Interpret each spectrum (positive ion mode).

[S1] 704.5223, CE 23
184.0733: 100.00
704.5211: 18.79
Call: Likely formula C38H74NO8P ([M+H]+, ion C38H75NO8P+). Likely class: Glycerophospholipids. RT 394 s.
Fragment ions: m/z 704.5211 C38H75NO8P+ precursor; m/z 184.0733 C5H15NO4P+

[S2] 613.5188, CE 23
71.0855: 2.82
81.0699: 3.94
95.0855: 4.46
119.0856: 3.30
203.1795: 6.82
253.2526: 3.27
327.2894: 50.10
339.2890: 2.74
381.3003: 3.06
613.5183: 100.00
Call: Composition C40H69O4+; not identified further. Likely class: Glycerolipids. RT 390 s.
Fragment ions: m/z 613.5183 C40H69O4+ precursor; m/z 381.3003 C23H41O4+; m/z 339.2890 C21H39O3+; m/z 327.2894 C20H39O3+; m/z 253.2526 C17H33O+; m/z 203.1795 C15H23+; m/z 119.0856 C9H11+; m/z 95.0855 C7H11+; m/z 81.0699 C6H9+; m/z 71.0855 C5H11+

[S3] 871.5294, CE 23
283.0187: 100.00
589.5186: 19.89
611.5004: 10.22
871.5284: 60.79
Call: Likely formula C44H81O13P ([M+Na]+, ion C44H81NaO13P+). Likely class: Glycerophospholipids. RT 389 s.
Fragment ions: m/z 871.5284 C44H81NaO13P+ precursor; m/z 589.5186 C38H69O4+; m/z 283.0187 C6H13NaO9P+

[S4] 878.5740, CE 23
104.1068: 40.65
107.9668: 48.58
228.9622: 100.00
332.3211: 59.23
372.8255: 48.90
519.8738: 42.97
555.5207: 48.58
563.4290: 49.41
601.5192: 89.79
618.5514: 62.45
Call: Composition C45H85NO13P+; not identified further. Likely class: Glycerophospholipids. Another ion of the same compound would help confirm this. RT 393 s.
Fragment ions: m/z 601.5192 C39H69O4+; m/z 563.4290 C34H59O6+

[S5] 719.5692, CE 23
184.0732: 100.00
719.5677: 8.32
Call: Likely formula C39H79N2O7P ([M+H]+, ion C39H80N2O7P+). RT 396 s.
Fragment ions: m/z 719.5677 C39H80N2O7P+ precursor; m/z 184.0732 C5H15NO4P+

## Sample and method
Organism: Homo sapiens
Instrument: Thermo Orbitrap Exploris 240
Preparation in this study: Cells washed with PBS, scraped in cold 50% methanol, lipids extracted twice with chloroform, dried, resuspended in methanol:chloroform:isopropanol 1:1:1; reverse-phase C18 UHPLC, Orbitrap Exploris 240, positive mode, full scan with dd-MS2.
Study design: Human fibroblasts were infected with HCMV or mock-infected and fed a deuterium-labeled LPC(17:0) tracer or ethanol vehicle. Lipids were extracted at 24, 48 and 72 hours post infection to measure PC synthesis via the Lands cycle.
Strain: HFF-hTERT fibroblasts
Material: cultured fibroblast cells
Treatment: mock infection
Time: 72 hours post infection
Study: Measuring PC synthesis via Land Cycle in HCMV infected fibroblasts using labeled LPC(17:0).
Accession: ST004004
